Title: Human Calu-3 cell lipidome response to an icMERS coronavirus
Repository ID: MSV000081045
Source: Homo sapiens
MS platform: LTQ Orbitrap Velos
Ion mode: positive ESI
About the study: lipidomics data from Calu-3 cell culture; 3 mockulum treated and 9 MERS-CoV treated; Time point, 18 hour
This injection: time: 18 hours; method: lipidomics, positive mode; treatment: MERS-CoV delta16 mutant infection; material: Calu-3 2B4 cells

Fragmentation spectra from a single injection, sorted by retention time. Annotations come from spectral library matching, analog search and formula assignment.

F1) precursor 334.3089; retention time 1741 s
strong (>30%): 317.2832 [C22H37O+ (loss of NH3)] 334.3099 [C22H40NO+ (precursor)]
medium (5-30%): 95.0852 [C7H11+] 109.1009 [C8H13+] 123.1166 [C9H15+] 299.2726 [C22H35+ (loss of H2O + NH3)]
weak (<5%): 121.1010 [C9H13+] 128.1072 135.1169 [C10H15+] 137.1324 [C10H17+] 149.1326 [C11H17+] 151.1479 [C11H19+] 163.1481 [C12H19+] 165.1636 [C12H21+] 173.1320 [C13H17+] 187.1488 212.2007 [C13H26NO+] 217.1950 224.2006 [C14H26NO+] 235.2061 238.2168 [C15H28NO+ (loss of C7H12)] 278.2475 [C18H32NO+ (loss of C4H8)]
Call: Composition C22H40NO+; not identified further.

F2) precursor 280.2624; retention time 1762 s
strong (>30%): 245.2259 [C18H29+ (loss of H2O + NH3)] 263.2364 [C18H31O+ (loss of NH3)] 280.2630 [C18H34NO+ (precursor)]
medium (5-30%): 95.0851 [C7H11+] 109.1009 [C8H13+] 165.1635 [C12H21+] 179.1791 [C13H23+]
weak (<5%): 114.0910 [C6H12NO+] 121.1009 [C9H13+] 123.1166 [C9H15+] 128.1067 [C7H14NO+] 135.1167 [C10H15+] 137.1323 [C10H17+] 142.1225 [C8H16NO+] 149.1324 [C11H17+] 151.1480 [C11H19+] 156.1381 [C9H18NO+] 161.1322 163.1480 [C12H19+] 170.1537 [C10H20NO+] 175.1478 184.1694 [C11H22NO+ (loss of C7H12)]
Call: Composition C18H34NO+; not identified further. Class: Fatty Acyls.

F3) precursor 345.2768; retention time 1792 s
strong (>30%): 345.2780 [C23H37O2+ (precursor)]
medium (5-30%): 201.1272 [C14H17O+]
weak (<5%): 149.0593 [C9H9O2+] 173.0957 [C12H13O+] 219.1376 [C14H19O2+] 289.0978
Call: Composition C23H37O2+; not identified further.

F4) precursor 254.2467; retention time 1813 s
strong (>30%): 254.2474 [C16H32NO+ (precursor)]
medium (5-30%): 135.1167 [C10H15+] 149.1324 219.2105 [C16H27+ (loss of H2O + NH3)] 237.2210 [C16H29O+ (loss of NH3)]
weak (<5%): 95.0851 [C7H11+] 97.1008 [C7H13+] 100.0753 [C5H10NO+] 109.1009 [C8H13+] 111.0802 [C7H11O+] 111.1165 [C8H15+] 114.0911 [C6H12NO+] 121.1010 [C9H13+] 123.1166 [C9H15+] 125.0959 [C8H13O+] 128.1068 [C7H14NO+] 137.1323 [C10H17+] 139.1116 [C9H15O+] 142.1225 [C8H16NO+] 156.1382 [C9H18NO+ (loss of C7H14)] 163.1481 170.1537 [C10H20NO+ (loss of C6H12)]
Call: C16H32NO+; most likely C16H31NO as [M+H]+. No structure assigned. Class: Fatty Acyls.

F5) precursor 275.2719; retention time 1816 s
strong (>30%): 275.2729 [C20H35+ (precursor)]
medium (5-30%): 121.1010 [C9H13+] 135.1167 [C10H15+] 149.1324 [C11H17+] 163.1481 [C12H19+]
weak (<5%): 93.0695 [C7H9+] 95.0852 [C7H11+] 97.1008 [C7H13+] 107.0852 [C8H11+] 109.1010 [C8H13+] 123.1166 [C9H15+] 128.9533 137.1324 [C10H17+] 151.1481 [C11H19+] 165.1637 [C12H21+] 177.1635 [C13H21+ (loss of C7H14)] 179.1792 [C13H23+ (loss of C7H12)] 191.1793 [C14H23+ (loss of C6H12)] 193.1949 [C14H25+ (loss of C6H10)] 205.1948 [C15H25+ (loss of C5H10)] 219.2105 [C16H27+ (loss of C4H8)] 233.2262 [C17H29+ (loss of C3H6)]
Call: Composition C20H35+; not identified further. Class: Unsaturated hydrocarbons.

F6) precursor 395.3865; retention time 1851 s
strong (>30%): 95.0851 [C7H11+] 97.1007 [C7H13+] 109.1009 [C8H13+] 111.1165 [C8H15+] 123.1166 [C9H15+] 137.1323 [C10H17+] 151.1480 [C11H19+]
medium (5-30%): 107.0851 [C8H11+] 121.1010 [C9H13+] 125.1322 [C9H17+] 127.1115 [C8H15O+] 135.1167 [C10H15+] 149.1323 [C11H17+] 163.1480 [C12H19+] 165.1636 [C12H21+] 177.1634 [C13H21+] 191.1792 [C14H23+] 193.1949 [C14H25+]
weak (<5%): 179.1795 [C13H23+] 205.1953 233.2253 339.2446
Call: C26H51O2+; most likely C26H50O2 as [M+H]+. No structure assigned.

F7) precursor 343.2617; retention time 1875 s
strong (>30%): 343.2626 [C23H35O2+ (precursor)]
medium (5-30%): 311.2364 [C22H31O+ (loss of CH4O)]
weak (<5%): 95.0850 [C7H11+] 109.1011 [C8H13+] 121.1011 [C9H13+] 123.1166 [C9H15+] 135.1162 [C10H15+] 149.1323 [C11H17+] 161.1322 [C12H17+] 173.1322 [C13H17+] 175.1475 [C13H19+] 187.1479 [C14H19+] 201.1633 [C15H21+] 215.1788 [C16H23+] 221.1527 [C14H21O2+] 269.2263 [C20H29+ (loss of C3H6O2)] 283.2051 [C20H27O+ (loss of C3H8O)] 293.2258 [C22H29+ (loss of CH6O2)] 314.3412 315.3444 324.3260 325.3303
Call: Composition C23H35O2+; not identified further.

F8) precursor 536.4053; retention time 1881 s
strong (>30%): 536.4063 [C28H59NO6P+ (precursor)]
medium (5-30%): 104.1067 [C5H14NO+] 181.0259 [C5H10O5P+] 184.0730 [C5H15NO4P+] 240.0993 [C8H19NO5P+]
weak (<5%): 124.9997 [C2H6O4P+] 147.0656 149.0447 166.0625 [C5H13NO3P+] 281.0504 299.0602 326.9677 395.3490 415.0361 417.8571
Call: C28H59NO6P+; most likely C28H58NO6P as [M+H]+. No structure assigned. Class: Glycerophospholipids.

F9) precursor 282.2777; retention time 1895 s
strong (>30%): 247.2418 [C18H31+ (loss of H2O + NH3)] 265.2524 [C18H33O+ (loss of NH3)] 282.2788 [C18H36NO+ (precursor)]
medium (5-30%): 95.0852 [C7H11+] 97.1008 [C7H13+] 100.0754 [C5H10NO+] 109.1010 [C8H13+] 111.1166 [C8H15+] 114.0912 [C6H12NO+] 121.1011 [C9H13+] 128.1069 [C7H14NO+] 135.1167 [C10H15+] 142.1226 [C8H16NO+] 149.1324 [C11H17+] 163.1480 177.1637
weak (<5%): 111.0803 [C7H11O+] 123.1167 [C9H15+] 125.0959 [C8H13O+] 139.1117 [C9H15O+] 156.1382 [C9H18NO+] 170.1538 [C10H20NO+]
Call: FA 18:1 amide, C18H35NO, [M+H]+ (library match). Belongs to fatty acid amide.

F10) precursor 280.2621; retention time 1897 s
strong (>30%): 245.2260 [C18H29+ (loss of H2O + NH3)] 263.2366 [C18H31O+ (loss of NH3)] 280.2632 [C18H34NO+ (precursor)]
medium (5-30%): 95.0852 [C7H11+] 109.1009 [C8H13+] 123.1166 [C9H15+] 165.1637 [C12H21+] 179.1792 [C13H23+]
weak (<5%): 114.0911 [C6H12NO+] 121.1010 [C9H13+] 128.1068 [C7H14NO+] 135.1167 [C10H15+] 137.1323 [C10H17+] 142.1226 [C8H16NO+] 149.1325 [C11H17+] 151.1480 [C11H19+] 156.1382 [C9H18NO+] 161.1323 163.1481 [C12H19+] 170.1538 [C10H20NO+] 175.1479 184.1695 [C11H22NO+ (loss of C7H12)]
Call: Composition C18H34NO+; not identified further. Class: Fatty Acyls.

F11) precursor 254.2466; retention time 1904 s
strong (>30%): 219.2106 [C16H27+ (loss of H2O + NH3)] 254.2476 [C16H32NO+ (precursor)]
medium (5-30%): 97.1009 [C7H13+] 114.0912 [C6H12NO+] 121.1011 [C9H13+] 128.1069 [C7H14NO+] 135.1168 [C10H15+] 149.1325 163.1481 237.2211 [C16H29O+ (loss of NH3)]
weak (<5%): 95.0852 [C7H11+] 100.0754 [C5H10NO+] 109.1010 [C8H13+] 111.0803 [C7H11O+] 111.1166 [C8H15+] 123.1167 [C9H15+] 125.0960 [C8H13O+] 137.1325 [C10H17+] 139.1117 [C9H15O+] 142.1226 [C8H16NO+] 156.1383 [C9H18NO+ (loss of C7H14)] 170.1538 [C10H20NO+ (loss of C6H12)]
Call: C16H32NO+; most likely C16H31NO as [M+H]+. No structure assigned. Class: Fatty Acyls.

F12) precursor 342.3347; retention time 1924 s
strong (>30%): 314.3410 [C20H44NO+ (loss of CO)] 324.3253 [C21H42NO+ (loss of H2O)] 342.3360 [C21H44NO2+ (precursor)]
medium (5-30%): 296.3307 [C20H42N+ (loss of CH2O2)]
weak (<5%): 270.3148
Call: C21H44NO2+; most likely C21H43NO2 as [M+H]+. No structure assigned.
